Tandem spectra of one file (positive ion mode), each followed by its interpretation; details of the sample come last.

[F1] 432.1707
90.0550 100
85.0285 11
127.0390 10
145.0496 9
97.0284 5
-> Formula only (level 4): ion C15H30NO13+; adduct uncertain.

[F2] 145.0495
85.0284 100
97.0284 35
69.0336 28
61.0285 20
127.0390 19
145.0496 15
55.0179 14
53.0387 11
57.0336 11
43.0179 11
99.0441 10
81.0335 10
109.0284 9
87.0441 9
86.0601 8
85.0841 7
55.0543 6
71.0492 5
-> The ion is C6H9O4+. Estimated probability 1.00.

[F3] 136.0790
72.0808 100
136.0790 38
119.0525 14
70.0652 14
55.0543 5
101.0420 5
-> The ion is C5H14NOS+. Estimated probability 1.00.

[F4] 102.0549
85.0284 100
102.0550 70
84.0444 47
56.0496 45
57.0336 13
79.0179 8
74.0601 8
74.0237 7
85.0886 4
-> The ion is C4H8NO2+. Estimated probability 1.00.

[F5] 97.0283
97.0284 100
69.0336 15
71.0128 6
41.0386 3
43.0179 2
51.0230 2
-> The ion is C5H5O2+. Estimated probability 1.00.

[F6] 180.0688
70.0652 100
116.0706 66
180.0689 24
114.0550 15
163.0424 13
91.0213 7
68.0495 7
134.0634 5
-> Assigned ions: 116.0706 C5H10NO2+, 70.0652 C4H8N+. Ion C6H14NO3S+, likely [M+H]+ of C6H13NO3S; structure open. Estimated probability 0.99.
Candidates for C6H13NO3S [M+H]+, with the chance of each: CS(=O)CCCC(N)C(=O)O (in silico), p=19%; something else, p=81%

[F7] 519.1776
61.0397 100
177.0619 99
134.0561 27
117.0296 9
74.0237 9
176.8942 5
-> Unassigned.

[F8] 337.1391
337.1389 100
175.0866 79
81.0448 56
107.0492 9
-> Ion formula probably C16H21N2O6+. Estimated probability 0.88.
Candidates for C16H20N2O6 [M+H]+, with the chance of each: Semilepidinoside A, OCC1OC(Oc2ccc(Cc3ncc[nH]3)cc2)C(O)C(O)C1O, p=38%; something else, p=62%

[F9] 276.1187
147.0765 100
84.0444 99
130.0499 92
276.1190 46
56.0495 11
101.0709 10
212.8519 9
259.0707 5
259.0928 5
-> The ion is C10H18N3O6+. Estimated probability 1.00.

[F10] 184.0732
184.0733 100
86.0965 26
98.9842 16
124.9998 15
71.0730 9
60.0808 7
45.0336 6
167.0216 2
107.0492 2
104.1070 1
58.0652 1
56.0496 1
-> The ion is C5H15NO4P+. Estimated probability 1.00.

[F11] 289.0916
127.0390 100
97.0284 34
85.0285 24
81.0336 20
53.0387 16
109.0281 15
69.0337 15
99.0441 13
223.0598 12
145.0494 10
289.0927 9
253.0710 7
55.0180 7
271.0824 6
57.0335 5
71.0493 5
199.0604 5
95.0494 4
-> The ion is C12H17O8+. Estimated probability 1.00.

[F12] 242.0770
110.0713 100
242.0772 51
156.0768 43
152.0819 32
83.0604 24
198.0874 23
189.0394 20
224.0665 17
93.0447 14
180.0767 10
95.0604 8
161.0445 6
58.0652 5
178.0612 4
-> Peaks explained: 156.0768 C6H10N3O2+, 110.0713 C5H8N3+. Level 3: related to the [M+H]+ ion of N-Acetylhistidine, CC(=O)NC(Cc1cnc[nH]1)C(=O)O, with +CO2 (+43.9898 Da). Formula C9H11N3O5, [M+H]+. Reads as a carboxyl group added. Treat the relationship as a lead only.

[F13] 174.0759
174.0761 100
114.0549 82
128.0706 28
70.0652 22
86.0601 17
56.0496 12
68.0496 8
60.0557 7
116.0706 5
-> Fragment formulas: 128.0706 C6H10NO2+, 114.0549 C5H8NO2+. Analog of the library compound (CC(=O)OCC(NC(C)C(=O)O)C(=O)O); mass difference -46.0055, -CH2O2. That gives C7H11NO4 ([M+H]+). Treat the relationship as a lead only.

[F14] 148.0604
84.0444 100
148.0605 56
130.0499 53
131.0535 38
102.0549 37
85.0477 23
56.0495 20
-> Losses: H2O (water) to 130.0499. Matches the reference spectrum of glutamic acid. Formula C5H9NO4, ion [M+H]+, structure NC(CCC(=O)O)C(=O)O.

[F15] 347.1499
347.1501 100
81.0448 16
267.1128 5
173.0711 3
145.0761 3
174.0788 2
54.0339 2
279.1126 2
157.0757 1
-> Ion C20H19N4O2+, likely [M+H]+ of C20H18N4O2; structure open. Estimated probability 0.87.
Candidates for C20H18N4O2 [M+H]+, with the chance of each: Lepidine E, Oc1ccc(Cc2ncc[nH]2)cc1Oc1cccc(Cc2ncc[nH]2)c1, p=38%; Lepidine D, Oc1ccc(Oc2cccc(Cc3ncc[nH]3)c2)c(Cc2ncc[nH]2)c1, p=18%; Lepidine F, Oc1ccc(-c2cc(Cc3ncc[nH]3)ccc2O)c(Cc2ncc[nH]2)c1, p=17%; something else, p=27%

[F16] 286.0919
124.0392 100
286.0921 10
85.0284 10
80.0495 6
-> The ion is C12H16NO7+. Estimated probability 1.00.
Candidates for C12H16NO7 [M]+, with the chance of each: N-Glucosylnicotinate, O=C(O)c1ccc[n+](C2OC(CO)C(O)C(O)C2O)c1, p=42%; something else, p=58%

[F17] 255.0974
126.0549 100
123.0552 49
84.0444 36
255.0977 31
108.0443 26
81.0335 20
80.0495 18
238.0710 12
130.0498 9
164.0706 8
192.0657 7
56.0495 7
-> Assigned ions: 126.0549 C6H8NO2+, 123.0552 C6H7N2O+, 84.0444 C4H6NO+. The ion is C11H15N2O5+. Estimated probability 1.00.

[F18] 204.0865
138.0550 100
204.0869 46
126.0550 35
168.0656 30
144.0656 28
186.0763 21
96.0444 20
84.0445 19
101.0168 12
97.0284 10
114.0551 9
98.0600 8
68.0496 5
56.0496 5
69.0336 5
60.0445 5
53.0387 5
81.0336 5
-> [M+H-H2O]+, C8H15NO6, CC(=O)NC1C(O)OC(CO)C(O)C1O, N-acetylglucosamine [level 2] The isomer N-Acetyl-D-Mannosamine (CC(=O)NC(C=O)C(O)C(O)C(O)CO) fits about as well.

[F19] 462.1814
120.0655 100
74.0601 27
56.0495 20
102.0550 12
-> The ion is best explained as C16H32NO14+.

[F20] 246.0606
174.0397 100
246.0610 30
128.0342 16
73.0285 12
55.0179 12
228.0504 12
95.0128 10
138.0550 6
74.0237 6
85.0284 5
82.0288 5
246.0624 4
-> The ion is C9H12NO7+. Estimated probability 0.99.

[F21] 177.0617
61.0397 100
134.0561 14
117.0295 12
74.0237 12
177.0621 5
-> The ion is C4H9N4O4+. Estimated probability 1.00.

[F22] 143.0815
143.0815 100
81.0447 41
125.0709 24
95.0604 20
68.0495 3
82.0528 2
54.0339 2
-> Ion C6H11N2O2+, likely [M+H]+ of C6H10N2O2; structure open. Estimated probability 0.98.

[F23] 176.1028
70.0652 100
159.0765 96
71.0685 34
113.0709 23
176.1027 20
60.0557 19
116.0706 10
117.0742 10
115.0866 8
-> Putatively Citrulline (C6H13N3O3, [M+H]+): C(N)(=O)NCCCC(N)C(=O)O.

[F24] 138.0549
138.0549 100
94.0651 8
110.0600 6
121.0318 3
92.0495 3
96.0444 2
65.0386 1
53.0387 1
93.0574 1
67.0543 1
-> The ion is C7H8NO2+. Class: Pyridines and derivatives. Estimated probability 1.00.

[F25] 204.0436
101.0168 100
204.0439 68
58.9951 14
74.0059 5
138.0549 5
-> Main product ions: 101.0168 C3H5N2S+, 58.9951 C2H3S+. Ion C6H10N3O3S+, likely [M+H]+ of C6H9N3O3S; structure open. Class: Carboxylic acids and derivatives. Estimated probability 0.97.
Candidates for C6H9N3O3S [M+H]+, with the chance of each: NC1=NC(C(=O)NCC(=O)O)CS1 (in silico), p=14%; something else, p=86%

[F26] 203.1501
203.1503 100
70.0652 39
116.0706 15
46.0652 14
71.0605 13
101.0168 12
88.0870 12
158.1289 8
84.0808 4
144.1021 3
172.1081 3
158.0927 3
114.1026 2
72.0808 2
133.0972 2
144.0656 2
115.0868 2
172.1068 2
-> Ion C8H19N4O2+, likely [M+H]+ of C8H18N4O2; structure open. Estimated probability 0.95.

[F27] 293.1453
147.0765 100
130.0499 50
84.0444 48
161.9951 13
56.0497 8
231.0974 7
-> The ion is C10H21N4O6+. Estimated probability 1.00.

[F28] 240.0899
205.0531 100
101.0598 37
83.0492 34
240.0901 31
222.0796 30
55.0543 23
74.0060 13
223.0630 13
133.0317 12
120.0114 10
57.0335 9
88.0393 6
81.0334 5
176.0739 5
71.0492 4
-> Main product ions: 222.0796 C8H16NO4S+, 205.0531 C8H13O4S+, 101.0598 C5H9O2+, 83.0492 C5H7O+. Ion C8H18NO5S+, likely [M+H]+ of C8H17NO5S; structure open. Class: Carboxylic acids and derivatives. Estimated probability 0.96.
Candidates for C8H17NO5S [M+H]+, with the chance of each: NC(CSCC(O)CC(O)CO)C(=O)O (in silico), p=5%; NC(CSCCC(O)C(O)CO)C(=O)O (in silico), p=5%; something else, p=90%

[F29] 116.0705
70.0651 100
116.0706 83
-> [M+H]+ of C5H9NO2: Proline, O=C(O)C1CCCN1. Estimated probability 0.92.
Candidates for C5H9NO2 [M+H]+, with the chance of each: Proline, O=C(O)C1CCCN1, p=92%; something else, p=8%
